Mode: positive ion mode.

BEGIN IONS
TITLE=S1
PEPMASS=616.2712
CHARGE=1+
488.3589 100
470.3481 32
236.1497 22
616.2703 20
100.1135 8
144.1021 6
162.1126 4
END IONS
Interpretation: No annotation. Retention time: 9.4 min.

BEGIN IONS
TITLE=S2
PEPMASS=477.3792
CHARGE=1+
377.3422 100 C25H45O2+
95.0857 72 C7H11+
109.1014 47 C8H13+
81.0702 46 C6H9+
121.1014 37 C9H13+
135.1170 24 C10H15+
93.0701 24 C7H9+
107.0857 22 C8H11+
83.0858 22 C6H11+
359.3314 21 C25H43O+
97.1014 21 C7H13+
123.1171 21 C9H15+
127.1119 20 C8H15O+
405.3369 16 C26H45O3+ loss of H8O4
133.1012 16 C10H13+
79.0545 14 C6H7+
423.3464 14 C26H47O4+ loss of 3 H2O
175.1482 14 C13H19+
349.2358 14
119.0859 13 C9H11+
149.1328 13 C11H17+
147.1169 13 C11H15+
145.1013 11 C11H13+
163.1484 10 C12H19+
96.0809 10
105.0701 10 C8H9+
161.1331 9 C12H17+
225.1850 9 C14H25O2+
97.0650 9 C6H9O+
111.0806 8 C7H11O+
95.0494 8 C6H7O+
131.0855 8 C10H11+
189.1641 8 C14H21+
141.1278 8 C9H17O+
159.1168 7 C12H15+
85.0650 7 C5H9O+
END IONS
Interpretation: C26H53O7+; most likely C26H52O7 as [M+H]+. No structure assigned. Retention time: 9.4 min.

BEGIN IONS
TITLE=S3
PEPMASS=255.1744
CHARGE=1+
255.1751 100 precursor
133.0649 61 C9H9O+
214.1262 59
102.0009 36
121.1012 23 C9H13+
197.1326 23 C15H17+ loss of C3H6O
149.0963 17 C10H13O+
237.1855 17
213.1640 14 C16H21+ loss of C2H2O
107.0856 13 C8H11+
95.0856 12 C7H11+
105.0700 11 C8H9+
119.0857 10 C9H11+
171.1170 10 C13H15+ loss of C5H8O
93.0700 10 C7H9+
195.1381 10
157.1014 10 C12H13+ loss of C6H10O
211.1484 9 C16H19+ loss of C2H4O
125.0963 9 C8H13O+
219.1745 9
109.1012 9 C8H13+
137.0962 8 C9H13O+
191.1795 8
195.1172 8 C15H15+ loss of C3H8O
123.0805 8 C8H11O+
135.1169 8 C10H15+
237.1640 7 C18H21+ loss of H2O
135.0805 7 C9H11O+
133.1013 7 C10H13+
169.1013 7 C13H13+ loss of C5H10O
123.1169 7 C9H15+
81.0701 7 C6H9+
212.1563 6 C16H20+•
149.1326 6 C11H17+
143.0858 6 C11H11+
159.1170 6 C12H15+ loss of C6H8O
END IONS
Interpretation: Composition C18H23O+; not identified further. Retention time: 9.5 min.

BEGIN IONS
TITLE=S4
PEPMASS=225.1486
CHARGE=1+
149.1326 100 C11H17+ loss of C2H4O3
207.1381 62 C13H19O2+ loss of H2O
109.1013 51 C8H13+
107.0856 36 C8H11+
119.0856 25 C9H11+
121.1012 24 C9H13+
147.1170 23 C11H15+ loss of C2H6O3
225.1487 23 precursor
95.0856 20 C7H11+
123.0805 19 C8H11O+
123.1169 18 C9H15+
165.1276 18 C11H17O+ loss of C2H4O2
189.1639 17
137.0962 16 C9H13O+ loss of C4H8O2
81.0700 14 C6H9+
133.1014 14 C10H13+ loss of C3H8O3
189.1275 14 C13H17O+ loss of 2 H2O
109.0649 14 C7H9O+
125.0962 14 C8H13O+
85.0649 13 C5H9O+
99.0441 12 C5H7O2+
93.0700 11 C7H9+
149.0963 11 C10H13O+ loss of C3H8O2
151.1118 10 C10H15O+ loss of C3H6O2
105.0699 9 C8H9+
207.1728 9
83.0857 8 C6H11+
163.1119 7 C11H15O+ loss of C2H6O2
154.1592 7
161.1328 7
95.0492 6 C6H7O+
135.1170 6 C10H15+ loss of C3H6O3
127.1119 6 C8H15O+ loss of C5H6O2
179.1432 6 C12H19O+ loss of CH2O2
151.0755 5 C9H11O2+ loss of C4H10O
111.0804 5 C7H11O+
END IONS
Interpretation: Level 3: related to the [M+H-H2O]+ ion of 5-(6-Methyl-6-hydroxyheptyl)furan-2(5H)-one, CC(C)(O)CCCCCC1C=CC(=O)O1, with +CH2O (+30.0106 Da). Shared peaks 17, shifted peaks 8. That gives C13H21O3+. The formula is firmer than the structure. Retention time: 9.5 min.

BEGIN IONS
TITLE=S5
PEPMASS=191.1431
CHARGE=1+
135.0805 100 C9H11O+ loss of C4H8
191.1431 62 precursor
173.1327 14 C13H17+ loss of H2O
107.0856 13 C8H11+ loss of C5H8O
145.1013 10 C11H13+ loss of C2H6O
173.0963 10
131.0857 9 C10H11+ loss of C3H8O
121.1013 8 C9H13+ loss of C4H6O
95.0856 8 C7H11+ loss of C6H8O
95.0493 7 C6H7O+ loss of C7H12
133.1013 6 C10H13+ loss of C3H6O
109.0649 6 C7H9O+ loss of C6H10
149.0963 6 C10H13O+ loss of C3H6
135.1165 6 C10H15+ loss of C3H4O
105.0700 6 C8H9+ loss of C5H10O
119.0857 5 C9H11+ loss of C4H8O
149.1326 5 C11H17+ loss of C2H2O
109.1014 5 C8H13+ loss of C5H6O
91.0543 4 C7H7+
147.1169 4
93.0700 4
117.0700 4
END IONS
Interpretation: Composition C13H19O+; not identified further. Retention time: 9.5 min.

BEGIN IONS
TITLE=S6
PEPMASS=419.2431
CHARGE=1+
355.2271 100 C23H31O3+ loss of CH2O2 + H2O
419.2409 80 precursor
327.2325 66 C22H31O2+ loss of C2H4O4
401.2332 63 C24H33O5+ loss of H2O
95.0856 53 C7H11+
107.0858 47 C8H11+
121.1012 44 C9H13+
373.2387 43 C23H33O4+ loss of CH2O2
109.1014 41 C8H13+
133.1013 40 C10H13+
119.0858 38 C9H11+
145.1013 37 C11H13+
81.0701 37 C6H9+
201.1120 36 C10H17O4+
159.1171 36 C12H15+
93.0700 34 C7H9+
105.0701 34 C8H9+
109.0649 32 C7H9O+
149.0963 29 C10H13O+
171.1167 29 C13H15+
135.0804 29 C9H11O+
147.1171 29 C11H15+
173.1326 29 C13H17+
131.0858 27 C10H11+
123.0805 27 C8H11O+
125.0962 26 C8H13O+
79.0545 26 C6H7+
309.2217 25 C22H29O+
157.1014 22 C12H13+
95.0492 22 C6H7O+
161.0962 22 C11H13O+
91.0544 21 C7H7+
97.0650 21 C6H9O+
135.1171 21 C10H15+
85.0650 20 C5H9O+
173.0956 20 C12H13O+
END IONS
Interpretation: Composition C24H35O6+; not identified further. Retention time: 9.5 min.

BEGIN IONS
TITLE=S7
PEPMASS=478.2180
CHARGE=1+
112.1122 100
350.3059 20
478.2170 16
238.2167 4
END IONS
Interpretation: Unassigned. Retention time: 9.5 min.

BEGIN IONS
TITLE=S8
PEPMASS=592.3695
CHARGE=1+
227.1281 100 C12H19O4+
189.1124 96 C9H17O4+
125.0962 86 C8H13O+
387.2382 73 C20H35O7+
369.2278 65 C20H33O6+
97.1014 54 C7H13+
415.2333 45 C21H35O8+
539.3227 44 C29H47O9+ loss of 2 H2O + NH3
557.3338 32 C29H49O10+ loss of H2O + NH3
245.1387 25 C12H21O5+
107.0856 24 C8H11+
184.0733 19 C9H12O4+•
171.1017 17 C9H15O3+
83.0856 16 C6H11+
397.2230 15
153.0910 14 C9H13O2+
143.1068 13 C8H15O2+
135.0804 12 C9H11O+
93.0703 10 C7H9+
81.0700 10 C6H9+
121.1012 9 C9H13+
79.0546 8 C6H7+
109.1014 8 C8H13+
109.0650 7 C7H9O+
111.0807 7 C7H11O+
95.0857 7 C7H11+
95.0492 6 C6H7O+
135.1171 6 C10H15+
91.0543 5 C7H7+
133.1012 5 C10H13+
119.0858 5 C9H11+
199.1327 5 C11H19O3+
89.0597 5 C4H9O2+
83.0493 5 C5H7O+
161.0959 5 C11H13O+
255.1594 5 C14H23O4+
END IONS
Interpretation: C29H54NO11+; most likely C29H50O11 as [M+NH4]+. No structure assigned. Retention time: 9.6 min.

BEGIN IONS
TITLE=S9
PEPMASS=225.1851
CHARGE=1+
149.1327 100 C11H17+ loss of C3H8O2
109.1013 28 C8H13+
107.0856 18 C8H11+
119.0857 15 C9H11+
85.0650 13 C5H9O+
189.1640 12 C14H21+ loss of 2 H2O
121.1013 12 C9H13+
95.0856 8 C7H11+
123.1169 7 C9H15+
133.1013 7
93.0700 6 C7H9+
147.1169 5 C11H15+ loss of C3H10O2
83.0858 5 C6H11+
81.0701 4 C6H9+
207.1746 4 C14H23O+ loss of H2O
167.1432 3
125.0962 3
END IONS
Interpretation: C14H25O2+; most likely C14H24O2 as [M+H]+. No structure assigned. Retention time: 9.6 min.

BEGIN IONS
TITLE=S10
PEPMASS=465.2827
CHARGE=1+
465.2835 100 precursor
447.2725 34 C24H40NaO6+ loss of H2O
321.2046 11 C17H30NaO4+
321.1679 7 C16H26NaO5+
303.1936 6 C17H28NaO3+
81.0701 4 C6H9+
311.2586 4 C19H35O3+
95.0856 4 C7H11+
115.0578 3
109.1013 3 C8H13+
133.1012 3 C10H13+
121.1012 3 C9H13+
107.0855 3 C8H11+
145.1012 3 C11H13+
93.0700 3 C7H9+
359.2566 2 C21H36NaO3+
109.0650 2 C7H9O+
119.0857 2 C9H11+
135.0804 2 C9H11O+
339.1789 2 C16H28NaO6+
95.0492 2 C6H7O+
97.0648 2 C6H9O+
157.1021 2 C12H13+
195.0996 2 C9H16NaO3+
167.1054 2 C8H16NaO2+
123.0805 2 C8H11O+
105.0700 2 C8H9+
85.0650 2 C5H9O+
147.1171 2 C11H15+
429.2662 2
285.2437 2
79.0544 2 C6H7+
361.1984 2 C19H30NaO5+
149.0964 2 C10H13O+
163.1116 2 C11H15O+
155.0105 2
END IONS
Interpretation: C24H42NaO7+; most likely C24H42O7 as [M+Na]+. No structure assigned. Retention time: 9.6 min.

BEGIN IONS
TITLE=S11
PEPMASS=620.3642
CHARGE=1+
227.1280 100 C12H19O4+
415.2330 63 C21H35O8+
397.2224 53 C21H33O7+
189.1123 52 C9H17O4+
125.0962 48 C8H13O+
97.1013 31 C7H13+
567.3170 21 C30H47O10+ loss of 2 H2O + NH3
585.3271 18 C30H49O11+ loss of H2O + NH3
153.0911 17 C9H13O2+
245.1383 11 C12H21O5+
171.1017 11 C9H15O3+
107.0856 10 C8H11+
379.2117 10
549.3064 9 C30H45O9+ loss of H9NO3
83.0857 8 C6H11+
135.0805 5 C9H11O+
79.0544 4
230.2481 3
143.1068 3
93.0700 3
END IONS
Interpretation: Ion formula probably C30H54NO12+. Retention time: 9.6 min.

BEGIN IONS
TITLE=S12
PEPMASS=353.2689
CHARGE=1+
287.2372 100 C20H31O+ loss of CH6O3
119.0856 89 C9H11+
317.2471 85 C21H33O2+ loss of 2 H2O
175.1483 81 C13H19+
109.1013 72 C8H13+
299.2369 71 C21H31O+ loss of 3 H2O
107.0856 70 C8H11+
191.1431 69 C13H19O+
95.0856 66 C7H11+
145.1013 64 C11H13+
173.1326 62 C13H17+
187.1482 62 C14H19+
159.1170 61 C12H15+
121.1012 60 C9H13+
133.1013 58 C10H13+
81.0701 47 C6H9+
105.0699 43 C8H9+
185.1324 43 C14H17+
199.1481 41
93.0700 41 C7H9+
131.0855 38 C10H11+
135.1168 37 C10H15+
147.1170 36 C11H15+
157.1012 35 C12H13+
85.1013 34 C6H13+
99.0806 34 C6H11O+
161.1326 33 C12H17+
201.1639 31
335.2597 30
211.1485 27
261.1856 25
171.1167 25 C13H15+
197.1327 25
193.1590 25 C13H21O+
217.1589 25
203.1433 24
END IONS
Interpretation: C21H37O4+; most likely C21H36O4 as [M+H]+. No structure assigned. Retention time: 9.9 min.

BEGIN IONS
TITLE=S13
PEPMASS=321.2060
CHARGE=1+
321.2054 100 precursor
219.1380 49 C14H19O2+
191.1431 27 C13H19O+
303.1957 24 C19H27O3+ loss of H2O
109.1014 24 C8H13+
95.0856 22 C7H11+
119.0857 19 C9H11+
107.0856 18 C8H11+
121.1012 16 C9H13+
81.0701 16 C6H9+
133.1013 16 C10H13+
289.1800 16
97.0286 15
123.0806 15 C8H11O+
275.2027 15
303.2320 15
147.1169 14 C11H15+
145.1015 14 C11H13+
159.1169 13 C12H15+
109.0649 13 C7H9O+
285.1851 13 C19H25O2+ loss of 2 H2O
93.0700 13 C7H9+
91.0543 13 C7H7+
135.1169 13 C10H15+
135.0805 13 C9H11O+
173.1326 13
105.0700 12 C8H9+
131.0857 11 C10H11+
175.1484 10
195.0999 10
121.0648 10 C8H9O+
149.0966 10 C10H13O+
95.0492 10 C6H7O+
163.1116 9 C11H15O+
161.1327 9 C12H17+
137.0963 9 C9H13O+
END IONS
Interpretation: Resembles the [M+H]+ spectrum of 3a-hydroxy-3,5a,9-trimethyl-2H,3H,3aH,4H,5H,5aH,6H,7H,8H,9bH-naphtho[1,2-b]furan-2-one (CC1=C2C3OC(=O)C(C)C3(O)CCC2(C)CCC1, m/z 251.1642); the precursor differs by +C4H6O. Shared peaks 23, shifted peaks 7. Likely C19H28O4, observed as [M+H]+. The link is tentative. Retention time: 10.0 min.

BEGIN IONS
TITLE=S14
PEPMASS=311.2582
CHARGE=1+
311.2584 100 precursor
83.0857 55 C6H11+
97.1013 48 C7H13+
81.0701 17 C6H9+
95.0856 16 C7H11+
111.1169 15 C8H15+
121.1013 14 C9H13+
107.0856 12 C8H11+
93.0700 11 C7H9+
135.1169 10 C10H15+
109.1014 10 C8H13+
85.1014 8 C6H13+
97.0649 8 C6H9O+
293.2135 7
111.0806 6 C7H11O+
123.1169 6 C9H15+
149.1328 6 C11H17+
79.0544 5 C6H7+
125.0962 5 C8H13O+
119.0859 4 C9H11+
123.0805 4 C8H11O+
109.0648 4 C7H9O+
105.0701 4 C8H9+
275.2022 4
251.1440 4
133.1013 4 C10H13+
145.1013 4 C11H13+
83.0493 3 C5H7O+
101.0598 3 C5H9O2+
137.1326 3 C10H17+
293.1536 3
139.1119 3 C9H15O+
163.1484 3 C12H19+
159.1169 3 C12H15+
99.0805 3 C6H11O+
125.1324 3 C9H17+
END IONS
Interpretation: Composition C19H35O3+; not identified further. Likely class: Glycerolipids. Retention time: 10.0 min.

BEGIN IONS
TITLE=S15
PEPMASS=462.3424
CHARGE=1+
104.1070 100 C5H14NO+
462.3428 92 precursor
132.1020 20 C6H14NO2+
86.0966 4
END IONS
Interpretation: Composition C24H48NO7+; not identified further. Retention time: 10.1 min.

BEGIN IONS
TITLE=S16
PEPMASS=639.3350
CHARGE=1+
639.3351 100 precursor
451.2304 17 C22H36NaO8+
225.1100 13 C10H18NaO4+
437.2148 9 C21H34NaO8+
211.0943 9 C9H16NaO4+
125.0962 7 C8H13O+
227.1276 6 C12H19O4+
97.1012 4 C7H13+
189.1120 3 C9H17O4+
184.0733 2 C9H12O4+•
107.0856 2 C8H11+
135.0806 2 C9H11O+
83.0857 2 C6H11+
95.0855 1 C7H11+
93.0698 1 C7H9+
81.0701 1 C6H9+
145.1010 1 C11H13+
109.1013 1 C8H13+
79.0543 1 C6H7+
149.0959 1 C10H13O+
429.2473 1 C20H38NaO8+
119.0855 1 C9H11+
249.1092 1 C12H18NaO4+
117.0699 1 C9H9+
109.0647 1 C7H9O+
133.1013 1 C10H13+
121.1012 1 C9H13+
203.1277 1 C10H19O4+
159.1166 1 C12H15+
105.0699 1 C8H9+
83.0493 1 C5H7O+
171.1019 1 C9H15O3+
123.0804 1
153.0917 1
91.0541 1
621.3157 1
END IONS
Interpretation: C31H52NaO12+; most likely C31H52O12 as [M+Na]+. No structure assigned. Retention time: 10.1 min.

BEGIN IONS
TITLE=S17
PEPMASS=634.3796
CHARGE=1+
227.1278 100 C12H19O4+
125.0961 66 C8H13O+
429.2483 53 C22H37O8+
189.1121 48 C9H17O4+
397.2222 46 C21H33O7+
97.1012 43 C7H13+
599.3426 32 C31H51O11+ loss of H2O + NH3
415.2327 32 C21H35O8+
203.1275 15 C10H19O4+
153.0910 15 C9H13O2+
107.0856 14 C8H11+
171.1019 12 C9H15O3+
83.0856 11 C6H11+
135.0803 11 C9H11O+
184.0734 8
245.1380 7 C12H21O5+
93.0700 6 C7H9+
567.3181 6 C30H47O10+ loss of CH9NO2
81.0699 5 C6H9+
89.0598 5 C4H9O2+
379.2131 4
111.0805 4 C7H11O+
143.1067 4 C8H15O2+
95.0857 4 C7H11+
79.0544 4 C6H7+
109.1010 4
259.1539 3
END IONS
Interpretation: C31H56NO12+; most likely C31H52O12 as [M+NH4]+. No structure assigned. Retention time: 10.1 min.

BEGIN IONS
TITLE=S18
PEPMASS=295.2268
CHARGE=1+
149.1328 100 C11H17+
109.1013 57 C8H13+
295.2271 40 precursor
95.0857 29 C7H11+
277.2169 29 C18H29O2+ loss of H2O
107.0857 26 C8H11+
121.1013 24 C9H13+
81.0702 18 C6H9+
123.1170 18 C9H15+
137.0962 17 C9H13O+
83.0858 16 C6H11+
135.1169 16 C10H15+
133.1013 15 C10H13+
93.0700 15 C7H9+
123.0807 15 C8H11O+
119.0856 14 C9H11+
201.1640 14 C15H21+ loss of C3H10O3
147.1170 13 C11H15+
259.2056 12 C18H27O+ loss of 2 H2O
125.0962 11 C8H13O+
161.1327 11 C12H17+
105.0699 11 C8H9+
111.0807 10 C7H11O+
151.1120 10 C10H15O+
109.0650 9 C7H9O+
219.1748 9 C15H23O+ loss of C3H8O2
159.1172 8 C12H15+
97.0650 8 C6H9O+
85.0649 8 C5H9O+
171.1170 8
175.1487 8 C13H19+
241.1958 7 C18H25+ loss of 3 H2O
95.0493 7 C6H7O+
139.1121 7 C9H15O+
113.0598 7 C6H9O2+
193.1593 7 C13H21O+
END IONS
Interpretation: Composition C18H31O3+; not identified further. Retention time: 10.1 min.

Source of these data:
Source given for the study: environmental samples
Acquired on: Q Exactive
Preparation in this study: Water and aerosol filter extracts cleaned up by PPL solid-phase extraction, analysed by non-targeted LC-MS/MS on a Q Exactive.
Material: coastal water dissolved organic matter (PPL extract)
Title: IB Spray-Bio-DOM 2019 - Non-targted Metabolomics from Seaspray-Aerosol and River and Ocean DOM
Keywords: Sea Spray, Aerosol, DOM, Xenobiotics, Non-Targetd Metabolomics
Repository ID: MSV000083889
